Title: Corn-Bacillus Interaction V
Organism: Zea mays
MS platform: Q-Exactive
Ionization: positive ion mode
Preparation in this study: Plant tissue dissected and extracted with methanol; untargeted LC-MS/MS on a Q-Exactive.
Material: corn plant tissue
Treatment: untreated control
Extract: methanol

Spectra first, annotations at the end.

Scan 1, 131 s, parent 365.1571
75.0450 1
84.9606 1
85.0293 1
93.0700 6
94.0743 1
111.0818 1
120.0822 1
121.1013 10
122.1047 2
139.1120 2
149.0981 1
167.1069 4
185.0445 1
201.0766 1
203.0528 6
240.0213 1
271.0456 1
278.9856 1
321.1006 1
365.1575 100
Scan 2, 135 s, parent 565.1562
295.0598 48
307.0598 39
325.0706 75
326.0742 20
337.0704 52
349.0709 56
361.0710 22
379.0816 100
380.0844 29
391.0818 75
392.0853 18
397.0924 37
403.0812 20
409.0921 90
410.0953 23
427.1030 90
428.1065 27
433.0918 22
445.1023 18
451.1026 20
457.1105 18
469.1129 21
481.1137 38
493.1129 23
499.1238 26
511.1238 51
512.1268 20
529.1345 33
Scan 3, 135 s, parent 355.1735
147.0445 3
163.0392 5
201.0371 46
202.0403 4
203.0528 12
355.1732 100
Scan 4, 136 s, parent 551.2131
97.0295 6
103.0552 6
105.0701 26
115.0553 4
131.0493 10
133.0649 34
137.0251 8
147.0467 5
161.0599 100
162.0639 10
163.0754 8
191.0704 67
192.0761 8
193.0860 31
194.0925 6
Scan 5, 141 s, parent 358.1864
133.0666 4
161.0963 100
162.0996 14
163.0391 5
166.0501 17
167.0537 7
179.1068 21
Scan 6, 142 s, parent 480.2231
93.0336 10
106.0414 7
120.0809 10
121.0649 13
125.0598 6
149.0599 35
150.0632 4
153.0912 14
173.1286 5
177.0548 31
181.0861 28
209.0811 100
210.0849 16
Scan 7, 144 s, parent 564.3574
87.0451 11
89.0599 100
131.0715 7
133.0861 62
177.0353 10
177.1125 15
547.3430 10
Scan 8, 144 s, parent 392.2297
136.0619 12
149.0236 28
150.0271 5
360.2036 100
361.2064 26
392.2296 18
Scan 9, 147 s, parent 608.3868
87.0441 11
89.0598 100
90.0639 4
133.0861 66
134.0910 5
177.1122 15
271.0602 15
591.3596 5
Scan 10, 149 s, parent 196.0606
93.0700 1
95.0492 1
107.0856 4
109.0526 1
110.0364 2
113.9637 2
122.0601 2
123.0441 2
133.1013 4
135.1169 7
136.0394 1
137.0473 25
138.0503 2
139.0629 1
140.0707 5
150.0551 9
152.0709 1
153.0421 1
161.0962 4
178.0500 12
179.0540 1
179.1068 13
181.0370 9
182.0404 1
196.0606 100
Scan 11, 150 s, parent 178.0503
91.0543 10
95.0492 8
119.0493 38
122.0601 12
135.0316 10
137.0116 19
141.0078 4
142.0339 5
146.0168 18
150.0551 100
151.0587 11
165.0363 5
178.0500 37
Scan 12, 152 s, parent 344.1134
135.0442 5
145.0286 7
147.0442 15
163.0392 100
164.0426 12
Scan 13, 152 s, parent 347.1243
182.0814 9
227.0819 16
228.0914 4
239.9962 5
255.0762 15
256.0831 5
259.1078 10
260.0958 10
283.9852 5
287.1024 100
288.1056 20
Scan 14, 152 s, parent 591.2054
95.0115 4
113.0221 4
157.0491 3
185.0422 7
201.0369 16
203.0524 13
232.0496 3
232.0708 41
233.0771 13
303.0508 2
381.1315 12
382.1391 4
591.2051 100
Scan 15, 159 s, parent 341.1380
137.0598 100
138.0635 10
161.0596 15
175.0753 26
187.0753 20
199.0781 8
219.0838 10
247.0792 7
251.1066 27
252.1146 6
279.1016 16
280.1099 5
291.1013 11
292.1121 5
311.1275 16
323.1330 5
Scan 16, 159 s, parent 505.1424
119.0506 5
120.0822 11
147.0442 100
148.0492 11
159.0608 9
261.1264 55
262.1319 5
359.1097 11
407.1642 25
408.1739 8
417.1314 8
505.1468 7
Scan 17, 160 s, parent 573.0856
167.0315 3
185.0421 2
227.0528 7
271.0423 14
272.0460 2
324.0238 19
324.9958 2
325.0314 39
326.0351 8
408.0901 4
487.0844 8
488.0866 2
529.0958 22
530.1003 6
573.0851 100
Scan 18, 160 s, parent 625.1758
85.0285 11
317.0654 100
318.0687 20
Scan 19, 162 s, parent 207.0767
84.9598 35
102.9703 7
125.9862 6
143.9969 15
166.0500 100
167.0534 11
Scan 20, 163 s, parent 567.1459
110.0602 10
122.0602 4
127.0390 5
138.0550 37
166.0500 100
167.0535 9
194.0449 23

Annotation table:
1 (365.1571): Likely formula C17H26O7 ([M+Na]+, ion C17H26NaO7+).
Annotated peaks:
365.1575 C17H26NaO7+ precursor
203.0528 C6H12NaO6+
201.0766 C9H13O5+
185.0445 C8H9O5+
167.1069 C10H15O2+
139.1120 C9H15O+
121.1013 C9H13+
93.0700 C7H9+
85.0293 C4H5O2+
75.0450 C3H7O2+
2 (565.1562): [M+H]+, C26H28O14, O=c1cc(-c2ccc(O)cc2)oc2c(C3OC(CO)C(O)C(O)C3O)c(O)c(C3OCC(O)C(O)C3O)c(O)c12, Isoschaftoside [level 2].
Annotated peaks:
529.1345 C26H25O12+
511.1238 C26H23O11+
499.1238 C25H23O11+
493.1129 C26H21O10+
481.1137 C25H21O10+
469.1129 C24H21O10+
457.1105 C23H21O10+
451.1026 C24H19O9+
433.0918 C24H17O8+
427.1030 C22H19O9+
403.0812 C23H15O7+
397.0924 C21H17O8+
337.0704 C19H13O6+
325.0706 C18H13O6+
307.0598 C18H11O5+
295.0598 C17H11O5+
3 (355.1735): Likely formula C16H28O7 ([M+Na]+, ion C16H28NaO7+).
Annotated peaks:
355.1732 C16H28NaO7+ precursor
203.0528 C6H12NaO6+
201.0371 C6H10NaO6+
163.0392 C9H7O3+
147.0445 C9H7O2+
4 (551.2131): Level 3: related to the [M+H-H2O]+ ion of a known compound, COc1ccc(C(OC2OC(CO)C(O)C(O)C2O)C(CO)Oc2ccc(C=CCO)cc2OC)cc1O, with +CH2O (+30.0106 Da). (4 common, 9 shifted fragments) Ion formula C27H35O12+. The link is tentative.
Annotated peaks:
193.0860 C11H13O3+
191.0704 C11H11O3+
163.0754 C10H11O2+
161.0599 C10H9O2+
133.0649 C9H9O+
131.0493 C9H7O+
115.0553 C9H7+
105.0701 C8H9+
103.0552 C8H7+
97.0295 C5H5O2+
5 (358.1864): Likely formula C17H24O7 ([M+NH4]+, ion C17H28NO7+).
Annotated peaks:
179.1068 C11H15O2+
166.0501 C8H8NO3+
163.0391 C9H7O3+
161.0963 C11H13O+
6 (480.2231): Likely formula C24H30O9 ([M+NH4]+, ion C24H34NO9+).
Annotated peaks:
209.0811 C11H13O4+
181.0861 C10H13O3+
177.0548 C10H9O3+
153.0912 C9H13O2+
149.0599 C9H9O2+
125.0598 C7H9O2+
121.0649 C8H9O+
93.0336 C6H5O+
7 (564.3574): C24H50O13, [M+NH4]+: dodecaethylene glycol or an isomer (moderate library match). OCCOCCOCCOCCOCCOCCOCCOCCOCCOCCOCCOCCO.
Annotated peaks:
177.1125 C8H17O4+
133.0861 C6H13O3+
89.0599 C4H9O2+
87.0451 C4H7O2+
8 (392.2297): Unknown.
9 (608.3868): Level 3: C26H54O14 | [M+NH4]+ | HO-PEG13-OH or isomer | OCCOCCOCCOCCOCCOCCOCCOCCOCCOCCOCCOCCOCCO.
Annotated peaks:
177.1122 C8H17O4+
133.0861 C6H13O3+
89.0598 C4H9O2+
87.0441 C4H7O2+
10 (196.0606): Likely formula C9H9NO4 ([M+H]+, ion C9H10NO4+). Estimated probability 0.98.
Annotated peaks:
196.0606 C9H10NO4+ precursor
181.0370 C8H7NO4+•
178.0500 C9H8NO3+
152.0709 C8H10NO2+
150.0551 C8H8NO2+
140.0707 C7H10NO2+
137.0473 C7H7NO2+•
136.0394 C7H6NO2+
123.0441 C7H7O2+
122.0601 C7H8NO+
95.0492 C6H7O+
93.0700 C7H9+
Ranked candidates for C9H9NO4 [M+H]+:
8% 5,6-dimethoxy-1H-2,1-benzoxazol-3-one, COc1cc2[nH]oc(=O)c2cc1OC
6% 5,6-dimethoxy-3H-1,3-benzoxazol-2-one, COc1cc2[nH]c(=O)oc2cc1OC
6% 2-Hydroxy-6,7-dimethoxybenzoxazole, COc1ccc2[nH]c(=O)oc2c1OC
80% something else
11 (178.0503): The ion is C9H8NO3+. Estimated probability 1.00.
Annotated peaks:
178.0500 C9H8NO3+ precursor
150.0551 C8H8NO2+
122.0601 C7H8NO+
119.0493 C8H7O+
95.0492 C6H7O+
91.0543 C7H7+
12 (344.1134): The ion is C18H18NO6+. Estimated probability 1.00.
Annotated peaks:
163.0392 C9H7O3+
147.0442 C9H7O2+
145.0286 C9H5O2+
135.0442 C8H7O2+
13 (347.1243): Likely formula C17H18N2O6 ([M+H]+, ion C17H19N2O6+). Estimated probability 0.95.
Annotated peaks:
287.1024 C15H15N2O4+
259.1078 C14H15N2O3+
256.0831 C11H14NO6+
255.0762 C14H11N2O3+
227.0819 C13H11N2O2+
182.0814 C9H12NO3+
14 (591.2054): Likely formula C27H36O13 ([M+Na]+, ion C27H36NaO13+). Estimated probability 0.94.
Annotated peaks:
591.2051 C27H36NaO13+ precursor
381.1315 C20H22NaO6+
303.0508 C15H11O7+
232.0708 C11H13NaO4+•
203.0524 C6H12NaO6+
201.0369 C6H10NaO6+
185.0422 C6H10NaO5+
157.0491 C7H9O4+
113.0221 C3H6NaO3+
95.0115 C3H4NaO2+
Ranked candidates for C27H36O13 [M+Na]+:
46% Guaiacylglycerol beta-sinapyl ether 7-O-glucoside, COc1cc(C(OC2OC(CO)C(O)C(O)C2O)C(CO)Oc2c(OC)cc(C=CCO)cc2OC)ccc1O
13% COc1cc(C=CCO)ccc1OC(CO)C(OC1OC(CO)C(O)C(O)C1O)c1cc(OC)c(O)c(OC)c1
6% Citrusin B, COc1cc(C(O)C(CO)Oc2c(OC)cc(C=CCO)cc2OC)ccc1OC1OC(CO)C(O)C(O)C1O
35% something else
15 (341.1380): The ion is C20H21O5+. Estimated probability 1.00.
Annotated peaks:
311.1275 C19H19O4+
291.1013 C19H15O3+
279.1016 C18H15O3+
251.1066 C17H15O2+
187.0753 C12H11O2+
175.0753 C11H11O2+
161.0596 C10H9O2+
137.0598 C8H9O2+
16 (505.1424): Unknown.
17 (573.0856): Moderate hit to Quercetin 3-O-malonylglucoside, O=C(O)CC(=O)OCC1OC(Oc2c(-c3ccc(O)c(O)c3)oc3cc(O)cc(O)c3c2=O)C(O)C(O)C1O; C24H22O15 as [M+Na]+. The formula is firmer than the structure.
Annotated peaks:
573.0851 C24H22NaO15+ precursor
529.0958 C23H22NaO13+
487.0844 C21H20NaO12+
325.0314 C15H10NaO7+
324.0238 C15H9NaO7+•
271.0423 C9H12NaO8+
227.0528 C8H12NaO6+
185.0421 C6H10NaO5+
167.0315 C6H8NaO4+
18 (625.1758): Putatively isorhamnetin-3-O-rutinoside (C28H32O16, [M+H]+): COc1cc(-c2oc3cc(O)cc(O)c3c(=O)c2OC2OC(COC3OC(C)C(O)C(O)C3O)C(O)C(O)C2O)ccc1O Alternative with the same formula: Isorhamnetin 3-O-neohesperidoside (COc1cc(-c2oc3cc(O)cc(O)c3c(=O)c2OC2OC(CO)C(O)C(O)C2OC2OC(C)C(O)C(O)C2O)ccc1O).
Annotated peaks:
317.0654 C16H13O7+
85.0285 C4H5O2+
19 (207.0767): No annotation.
20 (567.1459): Not annotated.
